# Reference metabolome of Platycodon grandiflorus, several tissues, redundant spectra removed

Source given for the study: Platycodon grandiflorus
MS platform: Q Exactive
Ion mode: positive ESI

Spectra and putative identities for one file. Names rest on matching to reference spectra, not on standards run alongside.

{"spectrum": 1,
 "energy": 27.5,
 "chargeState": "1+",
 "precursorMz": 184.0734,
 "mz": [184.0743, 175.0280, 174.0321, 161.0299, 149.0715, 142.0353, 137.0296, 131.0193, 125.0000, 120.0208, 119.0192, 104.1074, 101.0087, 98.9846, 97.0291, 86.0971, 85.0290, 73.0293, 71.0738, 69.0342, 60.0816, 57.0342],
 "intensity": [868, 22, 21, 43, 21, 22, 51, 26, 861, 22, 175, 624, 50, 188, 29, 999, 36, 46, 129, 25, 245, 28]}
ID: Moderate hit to Phosphocholine, C[N+](C)(C)CCOP(=O)(O)O; C5H15NO4P as [M]+. The formula is firmer than the structure. Belongs to Organonitrogen compounds.
Peak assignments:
  m/z 60.0816 C3H10N+
  m/z 86.0971 C5H12N+
  m/z 98.9846 H4O4P+
  m/z 104.1074 C5H14NO+
  m/z 125.0000 C2H6O4P+
  m/z 184.0743 C5H15NO4P+ (precursor)

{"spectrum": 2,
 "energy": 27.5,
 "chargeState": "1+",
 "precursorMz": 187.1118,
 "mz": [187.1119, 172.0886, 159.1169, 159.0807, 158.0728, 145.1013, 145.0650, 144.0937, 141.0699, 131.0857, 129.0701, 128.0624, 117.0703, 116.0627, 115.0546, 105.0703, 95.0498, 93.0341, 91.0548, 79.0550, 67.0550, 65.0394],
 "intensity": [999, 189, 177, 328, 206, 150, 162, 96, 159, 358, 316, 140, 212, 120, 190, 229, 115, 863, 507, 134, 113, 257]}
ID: Ion formula C13H15O+; adduct and structure open. Confidence 0.99.
Peak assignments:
  m/z 65.0394 C5H5+
  m/z 67.0550 C5H7+
  m/z 79.0550 C6H7+
  m/z 91.0548 C7H7+
  m/z 93.0341 C6H5O+
  m/z 95.0498 C6H7O+
  m/z 105.0703 C8H9+
  m/z 115.0546 C9H7+
  m/z 116.0627 C9H8+•
  m/z 117.0703 C9H9+
  m/z 128.0624 C10H8+•
  m/z 129.0701 C10H9+
  m/z 131.0857 C10H11+
  m/z 141.0699 C11H9+
  m/z 144.0937 C11H12+•
  m/z 145.0650 C10H9O+
  m/z 145.1013 C11H13+
  m/z 158.0728 C11H10O+•
  m/z 159.0807 C11H11O+
  m/z 159.1169 C12H15+
  m/z 172.0886 C12H12O+•
  m/z 187.1119 C13H15O+ (precursor)

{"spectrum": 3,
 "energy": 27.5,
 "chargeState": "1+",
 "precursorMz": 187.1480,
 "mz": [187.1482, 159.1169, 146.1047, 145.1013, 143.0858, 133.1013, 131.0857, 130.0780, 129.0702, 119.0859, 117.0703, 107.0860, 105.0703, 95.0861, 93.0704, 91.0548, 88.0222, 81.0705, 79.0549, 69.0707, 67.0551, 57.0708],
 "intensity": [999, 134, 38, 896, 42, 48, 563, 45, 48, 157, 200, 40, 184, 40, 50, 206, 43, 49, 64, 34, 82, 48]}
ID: Ion formula C14H19+; adduct and structure open. Confidence 1.00.
Peak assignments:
  m/z 57.0708 C4H9+
  m/z 67.0551 C5H7+
  m/z 79.0549 C6H7+
  m/z 81.0705 C6H9+
  m/z 91.0548 C7H7+
  m/z 93.0704 C7H9+
  m/z 95.0861 C7H11+
  m/z 105.0703 C8H9+
  m/z 107.0860 C8H11+
  m/z 117.0703 C9H9+
  m/z 119.0859 C9H11+
  m/z 129.0702 C10H9+
  m/z 131.0857 C10H11+
  m/z 133.1013 C10H13+
  m/z 143.0858 C11H11+
  m/z 145.1013 C11H13+
  m/z 159.1169 C12H15+
  m/z 187.1482 C14H19+ (precursor)

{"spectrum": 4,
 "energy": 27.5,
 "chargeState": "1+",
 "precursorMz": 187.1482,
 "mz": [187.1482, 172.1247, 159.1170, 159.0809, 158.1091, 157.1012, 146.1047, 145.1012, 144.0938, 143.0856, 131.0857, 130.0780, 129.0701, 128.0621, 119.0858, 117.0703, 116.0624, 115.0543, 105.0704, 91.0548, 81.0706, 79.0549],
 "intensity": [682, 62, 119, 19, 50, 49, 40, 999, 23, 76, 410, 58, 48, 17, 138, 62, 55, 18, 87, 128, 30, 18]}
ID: Ion formula C14H19+; adduct and structure open. Confidence 1.00.
Peak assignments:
  m/z 91.0548 C7H7+
  m/z 105.0704 C8H9+
  m/z 117.0703 C9H9+
  m/z 119.0858 C9H11+
  m/z 129.0701 C10H9+
  m/z 131.0857 C10H11+
  m/z 143.0856 C11H11+
  m/z 145.1012 C11H13+
  m/z 157.1012 C12H13+
  m/z 159.1170 C12H15+
  m/z 187.1482 C14H19+ (precursor)

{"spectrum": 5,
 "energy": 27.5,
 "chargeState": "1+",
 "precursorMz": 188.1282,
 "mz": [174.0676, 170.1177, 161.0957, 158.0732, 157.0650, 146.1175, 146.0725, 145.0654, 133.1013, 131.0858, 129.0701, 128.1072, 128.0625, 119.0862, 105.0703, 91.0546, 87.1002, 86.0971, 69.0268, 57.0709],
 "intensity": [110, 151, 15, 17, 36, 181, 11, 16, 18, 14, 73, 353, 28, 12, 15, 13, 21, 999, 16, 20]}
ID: Ion C9H18NO3+, likely [M+H]+ of C9H17NO3; structure open. Class: Carboxylic acids and derivatives. Confidence 0.95.
Peak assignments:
  m/z 86.0971 C5H12N+
  m/z 128.1072 C7H14NO+
  m/z 146.1175 C7H16NO2+
  m/z 170.1177 C9H16NO2+

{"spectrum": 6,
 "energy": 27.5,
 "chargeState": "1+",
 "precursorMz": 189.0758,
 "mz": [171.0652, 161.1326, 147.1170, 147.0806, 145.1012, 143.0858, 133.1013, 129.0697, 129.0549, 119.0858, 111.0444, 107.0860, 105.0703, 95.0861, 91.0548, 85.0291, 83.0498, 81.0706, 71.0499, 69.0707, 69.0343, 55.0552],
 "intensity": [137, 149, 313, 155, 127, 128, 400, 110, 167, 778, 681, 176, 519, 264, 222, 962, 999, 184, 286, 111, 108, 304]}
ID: Ion formula C8H13O5+; adduct and structure open. Confidence 1.00.
Peak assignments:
  m/z 55.0552 C4H7+
  m/z 69.0343 C4H5O+
  m/z 69.0707 C5H9+
  m/z 71.0499 C4H7O+
  m/z 81.0706 C6H9+
  m/z 83.0498 C5H7O+
  m/z 85.0291 C4H5O2+
  m/z 91.0548 C7H7+
  m/z 111.0444 C6H7O2+
  m/z 129.0549 C6H9O3+
  m/z 171.0652 C8H11O4+

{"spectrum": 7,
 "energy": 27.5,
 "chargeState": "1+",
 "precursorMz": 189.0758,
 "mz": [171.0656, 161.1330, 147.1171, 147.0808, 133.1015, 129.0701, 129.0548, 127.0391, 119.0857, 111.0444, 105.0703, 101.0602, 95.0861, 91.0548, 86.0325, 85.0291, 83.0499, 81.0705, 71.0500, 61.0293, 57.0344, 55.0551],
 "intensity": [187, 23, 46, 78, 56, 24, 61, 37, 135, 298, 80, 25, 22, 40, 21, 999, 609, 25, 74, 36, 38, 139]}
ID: Ion formula C8H13O5+; adduct and structure open. Confidence 1.00.
Peak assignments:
  m/z 55.0551 C4H7+
  m/z 71.0500 C4H7O+
  m/z 83.0499 C5H7O+
  m/z 85.0291 C4H5O2+
  m/z 91.0548 C7H7+
  m/z 111.0444 C6H7O2+
  m/z 129.0548 C6H9O3+
  m/z 171.0656 C8H11O4+

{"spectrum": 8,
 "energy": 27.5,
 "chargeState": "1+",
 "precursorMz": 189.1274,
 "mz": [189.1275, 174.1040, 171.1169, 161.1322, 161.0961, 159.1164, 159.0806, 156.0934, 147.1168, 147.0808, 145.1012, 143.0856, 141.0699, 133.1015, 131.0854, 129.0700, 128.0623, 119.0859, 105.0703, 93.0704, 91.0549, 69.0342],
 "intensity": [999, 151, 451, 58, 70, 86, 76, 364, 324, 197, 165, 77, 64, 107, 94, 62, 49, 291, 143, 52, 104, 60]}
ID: Ion formula C13H17O+; adduct and structure open. Confidence 1.00.
Peak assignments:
  m/z 69.0342 C4H5O+
  m/z 91.0549 C7H7+
  m/z 93.0704 C7H9+
  m/z 105.0703 C8H9+
  m/z 119.0859 C9H11+
  m/z 128.0623 C10H8+•
  m/z 129.0700 C10H9+
  m/z 131.0854 C10H11+
  m/z 133.1015 C10H13+
  m/z 141.0699 C11H9+
  m/z 143.0856 C11H11+
  m/z 145.1012 C11H13+
  m/z 147.0808 C10H11O+
  m/z 147.1168 C11H15+
  m/z 156.0934 C12H12+•
  m/z 159.0806 C11H11O+
  m/z 159.1164 C12H15+
  m/z 161.0961 C11H13O+
  m/z 161.1322 C12H17+
  m/z 171.1169 C13H15+
  m/z 174.1040 C12H14O+•
  m/z 189.1275 C13H17O+ (precursor)

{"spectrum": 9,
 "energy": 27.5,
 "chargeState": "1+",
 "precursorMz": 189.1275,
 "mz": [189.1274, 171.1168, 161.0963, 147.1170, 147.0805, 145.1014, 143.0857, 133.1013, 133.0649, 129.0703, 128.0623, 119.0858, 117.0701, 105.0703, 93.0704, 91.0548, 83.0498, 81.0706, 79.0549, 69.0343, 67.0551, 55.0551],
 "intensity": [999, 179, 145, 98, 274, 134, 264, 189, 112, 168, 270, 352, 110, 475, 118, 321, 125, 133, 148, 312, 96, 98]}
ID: Ion formula C13H17O+; adduct and structure open. Confidence 1.00.
Peak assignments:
  m/z 55.0551 C4H7+
  m/z 67.0551 C5H7+
  m/z 69.0343 C4H5O+
  m/z 79.0549 C6H7+
  m/z 81.0706 C6H9+
  m/z 83.0498 C5H7O+
  m/z 91.0548 C7H7+
  m/z 93.0704 C7H9+
  m/z 105.0703 C8H9+
  m/z 117.0701 C9H9+
  m/z 119.0858 C9H11+
  m/z 128.0623 C10H8+•
  m/z 129.0703 C10H9+
  m/z 133.0649 C9H9O+
  m/z 133.1013 C10H13+
  m/z 143.0857 C11H11+
  m/z 145.1014 C11H13+
  m/z 147.0805 C10H11O+
  m/z 147.1170 C11H15+
  m/z 161.0963 C11H13O+
  m/z 171.1168 C13H15+
  m/z 189.1274 C13H17O+ (precursor)

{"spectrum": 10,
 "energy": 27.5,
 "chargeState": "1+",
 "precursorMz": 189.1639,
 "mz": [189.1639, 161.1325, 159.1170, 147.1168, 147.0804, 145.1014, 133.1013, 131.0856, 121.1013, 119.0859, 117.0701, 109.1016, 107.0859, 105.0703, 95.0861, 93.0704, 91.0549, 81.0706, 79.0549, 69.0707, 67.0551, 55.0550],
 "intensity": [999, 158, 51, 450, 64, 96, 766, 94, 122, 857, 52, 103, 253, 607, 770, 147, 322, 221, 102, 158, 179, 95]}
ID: Ion formula C14H21+; adduct and structure open. Confidence 1.00.
Peak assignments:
  m/z 55.0550 C4H7+
  m/z 67.0551 C5H7+
  m/z 69.0707 C5H9+
  m/z 79.0549 C6H7+
  m/z 81.0706 C6H9+
  m/z 91.0549 C7H7+
  m/z 93.0704 C7H9+
  m/z 95.0861 C7H11+
  m/z 105.0703 C8H9+
  m/z 107.0859 C8H11+
  m/z 109.1016 C8H13+
  m/z 117.0701 C9H9+
  m/z 119.0859 C9H11+
  m/z 121.1013 C9H13+
  m/z 131.0856 C10H11+
  m/z 133.1013 C10H13+
  m/z 145.1014 C11H13+
  m/z 147.1168 C11H15+
  m/z 159.1170 C12H15+
  m/z 161.1325 C12H17+
  m/z 189.1639 C14H21+ (precursor)

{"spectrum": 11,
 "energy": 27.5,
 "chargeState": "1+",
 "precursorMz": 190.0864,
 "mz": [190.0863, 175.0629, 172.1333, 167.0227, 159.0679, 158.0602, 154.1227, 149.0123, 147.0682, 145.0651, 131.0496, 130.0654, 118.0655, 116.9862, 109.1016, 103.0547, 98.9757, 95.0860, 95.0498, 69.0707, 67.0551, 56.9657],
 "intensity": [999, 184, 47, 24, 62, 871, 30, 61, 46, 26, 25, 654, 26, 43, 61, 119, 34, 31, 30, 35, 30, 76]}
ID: Ion formula C11H12NO2+; adduct and structure open. Confidence 0.99.
Peak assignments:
  m/z 69.0707 C5H9+
  m/z 103.0547 C8H7+
  m/z 130.0654 C9H8N+
  m/z 158.0602 C10H8NO+
  m/z 175.0629 C10H9NO2+•
  m/z 190.0863 C11H12NO2+ (precursor)

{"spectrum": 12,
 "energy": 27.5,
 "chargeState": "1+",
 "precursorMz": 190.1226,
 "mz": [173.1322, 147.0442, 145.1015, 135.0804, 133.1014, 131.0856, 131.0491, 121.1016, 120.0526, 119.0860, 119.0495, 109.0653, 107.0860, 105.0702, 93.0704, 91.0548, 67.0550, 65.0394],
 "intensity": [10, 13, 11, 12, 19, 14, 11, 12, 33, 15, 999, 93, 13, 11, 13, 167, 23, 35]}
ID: Ion formula C12H16NO+; adduct and structure open. Confidence 0.99.
Peak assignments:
  m/z 91.0548 C7H7+
  m/z 109.0653 C7H9O+
  m/z 119.0495 C8H7O+

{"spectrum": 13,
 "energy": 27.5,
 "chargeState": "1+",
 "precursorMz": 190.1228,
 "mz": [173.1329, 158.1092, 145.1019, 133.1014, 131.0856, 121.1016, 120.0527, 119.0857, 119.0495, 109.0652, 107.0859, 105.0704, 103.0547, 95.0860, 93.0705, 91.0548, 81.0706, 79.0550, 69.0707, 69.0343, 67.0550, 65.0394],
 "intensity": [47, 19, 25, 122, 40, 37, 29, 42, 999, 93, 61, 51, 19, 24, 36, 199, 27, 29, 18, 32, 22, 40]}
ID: Ion formula C12H16NO+; adduct and structure open. Confidence 0.99.
Peak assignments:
  m/z 65.0394 C5H5+
  m/z 91.0548 C7H7+
  m/z 105.0704 C8H9+
  m/z 107.0859 C8H11+
  m/z 109.0652 C7H9O+
  m/z 119.0495 C8H7O+
  m/z 119.0857 C9H11+
  m/z 131.0856 C10H11+
  m/z 133.1014 C10H13+

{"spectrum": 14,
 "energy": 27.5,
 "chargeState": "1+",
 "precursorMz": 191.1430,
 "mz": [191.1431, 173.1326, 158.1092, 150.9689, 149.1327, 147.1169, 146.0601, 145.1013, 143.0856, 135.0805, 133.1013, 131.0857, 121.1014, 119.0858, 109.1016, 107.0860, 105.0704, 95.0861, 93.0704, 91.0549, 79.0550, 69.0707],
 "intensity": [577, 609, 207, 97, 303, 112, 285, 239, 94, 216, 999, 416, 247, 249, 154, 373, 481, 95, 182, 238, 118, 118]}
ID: Ion formula C13H19O+; adduct and structure open. Confidence 1.00.
Peak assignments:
  m/z 69.0707 C5H9+
  m/z 79.0550 C6H7+
  m/z 91.0549 C7H7+
  m/z 93.0704 C7H9+
  m/z 95.0861 C7H11+
  m/z 105.0704 C8H9+
  m/z 107.0860 C8H11+
  m/z 109.1016 C8H13+
  m/z 119.0858 C9H11+
  m/z 121.1014 C9H13+
  m/z 131.0857 C10H11+
  m/z 133.1013 C10H13+
  m/z 135.0805 C9H11O+
  m/z 143.0856 C11H11+
  m/z 145.1013 C11H13+
  m/z 147.1169 C11H15+
  m/z 149.1327 C11H17+
  m/z 158.1092 C12H14+•
  m/z 173.1326 C13H17+
  m/z 191.1431 C13H19O+ (precursor)

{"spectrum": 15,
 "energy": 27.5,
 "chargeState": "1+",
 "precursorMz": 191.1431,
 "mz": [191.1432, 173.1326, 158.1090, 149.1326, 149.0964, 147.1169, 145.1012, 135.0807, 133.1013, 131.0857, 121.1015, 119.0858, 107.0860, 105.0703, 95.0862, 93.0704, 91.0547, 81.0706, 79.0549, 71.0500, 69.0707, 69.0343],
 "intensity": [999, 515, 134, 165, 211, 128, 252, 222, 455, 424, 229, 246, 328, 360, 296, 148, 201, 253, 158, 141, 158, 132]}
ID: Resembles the [M+H-2H2O]+ spectrum of Dihydrojasmonic Acid (CCCCCC1C(=O)CCC1CC(=O)O, m/z 177.1274); the precursor differs by +CH2. That gives C13H19O+. Reads as one more CH2 (methylated form or homolog). The link is tentative.
Peak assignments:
  m/z 69.0343 C4H5O+
  m/z 69.0707 C5H9+
  m/z 71.0500 C4H7O+
  m/z 79.0549 C6H7+
  m/z 81.0706 C6H9+
  m/z 91.0547 C7H7+
  m/z 93.0704 C7H9+
  m/z 95.0862 C7H11+
  m/z 105.0703 C8H9+
  m/z 107.0860 C8H11+
  m/z 119.0858 C9H11+
  m/z 121.1015 C9H13+
  m/z 131.0857 C10H11+
  m/z 133.1013 C10H13+
  m/z 135.0807 C9H11O+
  m/z 145.1012 C11H13+
  m/z 147.1169 C11H15+
  m/z 149.0964 C10H13O+
  m/z 149.1326 C11H17+
  m/z 158.1090 C12H14+•
  m/z 173.1326 C13H17+
  m/z 191.1432 C13H19O+ (precursor)

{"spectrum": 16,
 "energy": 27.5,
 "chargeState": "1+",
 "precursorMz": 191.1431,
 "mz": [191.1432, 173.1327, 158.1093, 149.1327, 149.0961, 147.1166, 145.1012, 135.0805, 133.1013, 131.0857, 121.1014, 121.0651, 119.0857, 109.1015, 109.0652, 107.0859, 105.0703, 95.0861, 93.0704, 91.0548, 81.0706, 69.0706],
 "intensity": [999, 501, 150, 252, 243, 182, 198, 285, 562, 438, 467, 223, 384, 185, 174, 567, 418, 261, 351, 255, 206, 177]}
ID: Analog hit: Dihydrojasmonic Acid | CCCCCC1C(=O)CCC1CC(=O)O | [M+H-2H2O]+ | delta +14.0157 | +CH2. Ion formula C13H19O+. Suggests one more CH2 (methylated form or homolog).
Peak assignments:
  m/z 69.0706 C5H9+
  m/z 81.0706 C6H9+
  m/z 91.0548 C7H7+
  m/z 93.0704 C7H9+
  m/z 95.0861 C7H11+
  m/z 105.0703 C8H9+
  m/z 107.0859 C8H11+
  m/z 109.0652 C7H9O+
  m/z 109.1015 C8H13+
  m/z 119.0857 C9H11+
  m/z 121.0651 C8H9O+
  m/z 121.1014 C9H13+
  m/z 131.0857 C10H11+
  m/z 133.1013 C10H13+
  m/z 135.0805 C9H11O+
  m/z 145.1012 C11H13+
  m/z 147.1166 C11H15+
  m/z 149.0961 C10H13O+
  m/z 149.1327 C11H17+
  m/z 158.1093 C12H14+•
  m/z 173.1327 C13H17+
  m/z 191.1432 C13H19O+ (precursor)

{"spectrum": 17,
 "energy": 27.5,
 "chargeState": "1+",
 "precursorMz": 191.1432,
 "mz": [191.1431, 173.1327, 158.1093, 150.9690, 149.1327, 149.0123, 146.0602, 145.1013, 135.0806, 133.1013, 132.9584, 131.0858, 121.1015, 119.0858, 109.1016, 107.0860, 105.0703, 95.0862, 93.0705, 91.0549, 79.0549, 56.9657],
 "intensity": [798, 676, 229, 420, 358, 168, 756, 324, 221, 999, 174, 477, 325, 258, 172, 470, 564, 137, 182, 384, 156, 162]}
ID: Ion formula C13H19O+; adduct and structure open. Confidence 0.97.
Peak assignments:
  m/z 79.0549 C6H7+
  m/z 91.0549 C7H7+
  m/z 93.0705 C7H9+
  m/z 95.0862 C7H11+
  m/z 105.0703 C8H9+
  m/z 107.0860 C8H11+
  m/z 109.1016 C8H13+
  m/z 119.0858 C9H11+
  m/z 121.1015 C9H13+
  m/z 131.0858 C10H11+
  m/z 133.1013 C10H13+
  m/z 135.0806 C9H11O+
  m/z 145.1013 C11H13+
  m/z 149.1327 C11H17+
  m/z 158.1093 C12H14+•
  m/z 173.1327 C13H17+
  m/z 191.1431 C13H19O+ (precursor)

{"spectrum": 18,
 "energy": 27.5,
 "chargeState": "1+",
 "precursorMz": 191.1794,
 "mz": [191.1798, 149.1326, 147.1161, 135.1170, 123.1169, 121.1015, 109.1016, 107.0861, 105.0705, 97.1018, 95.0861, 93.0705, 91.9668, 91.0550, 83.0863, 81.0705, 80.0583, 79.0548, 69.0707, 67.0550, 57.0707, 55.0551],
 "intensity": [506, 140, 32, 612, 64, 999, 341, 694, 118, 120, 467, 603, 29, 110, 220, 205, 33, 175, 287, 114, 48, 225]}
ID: Ion formula C14H23+; adduct and structure open. Confidence 1.00.
Peak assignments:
  m/z 55.0551 C4H7+
  m/z 57.0707 C4H9+
  m/z 67.0550 C5H7+
  m/z 69.0707 C5H9+
  m/z 79.0548 C6H7+
  m/z 81.0705 C6H9+
  m/z 83.0863 C6H11+
  m/z 91.0550 C7H7+
  m/z 93.0705 C7H9+
  m/z 95.0861 C7H11+
  m/z 97.1018 C7H13+
  m/z 105.0705 C8H9+
  m/z 107.0861 C8H11+
  m/z 109.1016 C8H13+
  m/z 121.1015 C9H13+
  m/z 123.1169 C9H15+
  m/z 135.1170 C10H15+
  m/z 149.1326 C11H17+
  m/z 191.1798 C14H23+ (precursor)

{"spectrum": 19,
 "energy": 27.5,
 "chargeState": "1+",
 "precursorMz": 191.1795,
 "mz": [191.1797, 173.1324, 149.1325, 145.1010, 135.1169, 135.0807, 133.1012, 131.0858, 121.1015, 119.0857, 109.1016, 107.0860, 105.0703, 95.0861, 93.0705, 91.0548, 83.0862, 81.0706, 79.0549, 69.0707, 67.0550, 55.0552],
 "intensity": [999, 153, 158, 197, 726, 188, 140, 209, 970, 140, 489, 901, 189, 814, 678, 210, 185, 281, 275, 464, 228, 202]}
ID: Ion formula C14H23+; adduct and structure open. Confidence 1.00.
Peak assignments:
  m/z 55.0552 C4H7+
  m/z 67.0550 C5H7+
  m/z 69.0707 C5H9+
  m/z 79.0549 C6H7+
  m/z 81.0706 C6H9+
  m/z 83.0862 C6H11+
  m/z 91.0548 C7H7+
  m/z 93.0705 C7H9+
  m/z 95.0861 C7H11+
  m/z 105.0703 C8H9+
  m/z 107.0860 C8H11+
  m/z 109.1016 C8H13+
  m/z 119.0857 C9H11+
  m/z 121.1015 C9H13+
  m/z 133.1012 C10H13+
  m/z 135.1169 C10H15+
  m/z 149.1325 C11H17+
  m/z 191.1797 C14H23+ (precursor)

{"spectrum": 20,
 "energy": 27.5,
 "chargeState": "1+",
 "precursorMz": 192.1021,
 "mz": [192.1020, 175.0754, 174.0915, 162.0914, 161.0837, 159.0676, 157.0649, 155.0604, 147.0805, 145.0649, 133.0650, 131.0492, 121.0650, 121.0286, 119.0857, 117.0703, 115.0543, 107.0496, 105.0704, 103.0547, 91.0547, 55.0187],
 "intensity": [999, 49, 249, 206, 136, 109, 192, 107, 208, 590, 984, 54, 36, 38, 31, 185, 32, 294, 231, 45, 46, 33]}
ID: Ion formula C11H14NO2+; adduct and structure open. Confidence 0.93.
Peak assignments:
  m/z 91.0547 C7H7+
  m/z 103.0547 C8H7+
  m/z 105.0704 C8H9+
  m/z 107.0496 C7H7O+
  m/z 117.0703 C9H9+
  m/z 131.0492 C9H7O+
  m/z 133.0650 C9H9O+
  m/z 145.0649 C10H9O+
  m/z 147.0805 C10H11O+
  m/z 157.0649 C11H9O+
  m/z 159.0676 C10H9NO+•
  m/z 161.0837 C10H11NO+•
  m/z 162.0914 C10H12NO+
  m/z 174.0915 C11H12NO+
  m/z 175.0754 C11H11O2+
  m/z 192.1020 C11H14NO2+ (precursor)

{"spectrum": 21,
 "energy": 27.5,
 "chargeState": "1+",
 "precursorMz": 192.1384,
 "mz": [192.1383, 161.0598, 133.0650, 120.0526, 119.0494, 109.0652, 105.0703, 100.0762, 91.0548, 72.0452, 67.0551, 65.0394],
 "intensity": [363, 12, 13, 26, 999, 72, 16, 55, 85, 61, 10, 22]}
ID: Ion formula C12H18NO+; adduct and structure open. Class: Benzene and substituted derivatives. Confidence 1.00.
Peak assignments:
  m/z 72.0452 C3H6NO+
  m/z 91.0548 C7H7+
  m/z 100.0762 C5H10NO+
  m/z 109.0652 C7H9O+
  m/z 119.0494 C8H7O+
  m/z 192.1383 C12H18NO+ (precursor)

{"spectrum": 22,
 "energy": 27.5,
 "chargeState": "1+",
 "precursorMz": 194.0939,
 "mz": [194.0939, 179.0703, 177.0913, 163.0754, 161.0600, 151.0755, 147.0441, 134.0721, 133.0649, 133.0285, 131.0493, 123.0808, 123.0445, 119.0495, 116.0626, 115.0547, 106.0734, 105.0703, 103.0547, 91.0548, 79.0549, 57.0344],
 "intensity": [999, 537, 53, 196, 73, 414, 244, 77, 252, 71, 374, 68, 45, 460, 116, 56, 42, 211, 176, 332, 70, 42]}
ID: Precursor ion composition C11H14O3+; no structure assigned.
Peak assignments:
  m/z 57.0344 C3H5O+
  m/z 79.0549 C6H7+
  m/z 91.0548 C7H7+
  m/z 103.0547 C8H7+
  m/z 105.0703 C8H9+
  m/z 115.0547 C9H7+
  m/z 116.0626 C9H8+•
  m/z 119.0495 C8H7O+
  m/z 123.0445 C7H7O2+
  m/z 123.0808 C8H11O+
  m/z 131.0493 C9H7O+
  m/z 133.0285 C8H5O2+
  m/z 133.0649 C9H9O+
  m/z 134.0721 C9H10O+•
  m/z 147.0441 C9H7O2+
  m/z 151.0755 C9H11O2+
  m/z 161.0600 C10H9O2+
  m/z 163.0754 C10H11O2+
  m/z 177.0913 C11H13O2+
  m/z 179.0703 C10H11O3+
  m/z 194.0939 C11H14O3+ (precursor)

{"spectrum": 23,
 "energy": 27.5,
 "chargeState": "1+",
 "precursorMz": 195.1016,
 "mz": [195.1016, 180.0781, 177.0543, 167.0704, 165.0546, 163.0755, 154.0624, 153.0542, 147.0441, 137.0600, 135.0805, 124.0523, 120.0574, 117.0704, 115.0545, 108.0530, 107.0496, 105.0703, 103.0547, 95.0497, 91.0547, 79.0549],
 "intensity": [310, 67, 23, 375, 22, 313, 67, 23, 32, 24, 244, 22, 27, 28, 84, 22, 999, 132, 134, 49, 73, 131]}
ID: Ion formula C11H15O3+; adduct and structure open. Confidence 1.00.
Peak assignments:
  m/z 79.0549 C6H7+
  m/z 91.0547 C7H7+
  m/z 95.0497 C6H7O+
  m/z 103.0547 C8H7+
  m/z 105.0703 C8H9+
  m/z 107.0496 C7H7O+
  m/z 115.0545 C9H7+
  m/z 135.0805 C9H11O+
  m/z 163.0755 C10H11O2+
  m/z 167.0704 C9H11O3+
  m/z 195.1016 C11H15O3+ (precursor)
Chance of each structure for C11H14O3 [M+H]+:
  0.15 2,6-Dimethoxy-4-(1-propenyl)phenol, CC=Cc1cc(OC)c(O)c(OC)c1
  0.85 none of these

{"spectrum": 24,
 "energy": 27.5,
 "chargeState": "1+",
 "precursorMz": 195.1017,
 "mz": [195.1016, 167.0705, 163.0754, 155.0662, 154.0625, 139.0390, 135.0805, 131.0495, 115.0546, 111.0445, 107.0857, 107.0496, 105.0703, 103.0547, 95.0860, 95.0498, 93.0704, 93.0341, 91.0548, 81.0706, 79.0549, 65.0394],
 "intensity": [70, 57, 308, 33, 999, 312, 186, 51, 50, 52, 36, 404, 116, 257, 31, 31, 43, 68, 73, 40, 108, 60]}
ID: Ion C11H15O3+, likely [M+H]+ of C11H14O3; structure open. Confidence 0.95.
Peak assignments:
  m/z 65.0394 C5H5+
  m/z 79.0549 C6H7+
  m/z 81.0706 C6H9+
  m/z 91.0548 C7H7+
  m/z 93.0341 C6H5O+
  m/z 93.0704 C7H9+
  m/z 103.0547 C8H7+
  m/z 105.0703 C8H9+
  m/z 107.0496 C7H7O+
  m/z 111.0445 C6H7O2+
  m/z 115.0546 C9H7+
  m/z 131.0495 C9H7O+
  m/z 135.0805 C9H11O+
  m/z 139.0390 C7H7O3+
  m/z 154.0625 C8H10O3+•
  m/z 163.0754 C10H11O2+
  m/z 167.0705 C9H11O3+
  m/z 195.1016 C11H15O3+ (precursor)
Chance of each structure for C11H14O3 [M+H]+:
  0.49 Methoxyeugenol, C=CCc1cc(OC)c(O)c(OC)c1
  0.51 none of these

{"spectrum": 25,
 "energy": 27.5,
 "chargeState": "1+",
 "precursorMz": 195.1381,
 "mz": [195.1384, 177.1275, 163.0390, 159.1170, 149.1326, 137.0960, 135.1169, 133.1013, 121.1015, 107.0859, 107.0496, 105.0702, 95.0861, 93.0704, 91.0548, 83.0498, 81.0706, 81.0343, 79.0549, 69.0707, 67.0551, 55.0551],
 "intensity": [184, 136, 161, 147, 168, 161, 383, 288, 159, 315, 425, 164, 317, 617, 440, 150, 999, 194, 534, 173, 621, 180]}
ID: Ion formula C12H19O2+; adduct and structure open. Confidence 1.00.
Peak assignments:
  m/z 55.0551 C4H7+
  m/z 67.0551 C5H7+
  m/z 69.0707 C5H9+
  m/z 79.0549 C6H7+
  m/z 81.0343 C5H5O+
  m/z 81.0706 C6H9+
  m/z 83.0498 C5H7O+
  m/z 91.0548 C7H7+
  m/z 93.0704 C7H9+
  m/z 95.0861 C7H11+
  m/z 105.0702 C8H9+
  m/z 107.0496 C7H7O+
  m/z 107.0859 C8H11+
  m/z 121.1015 C9H13+
  m/z 133.1013 C10H13+
  m/z 135.1169 C10H15+
  m/z 137.0960 C9H13O+
  m/z 149.1326 C11H17+
  m/z 159.1170 C12H15+
  m/z 177.1275 C12H17O+
  m/z 195.1384 C12H19O2+ (precursor)
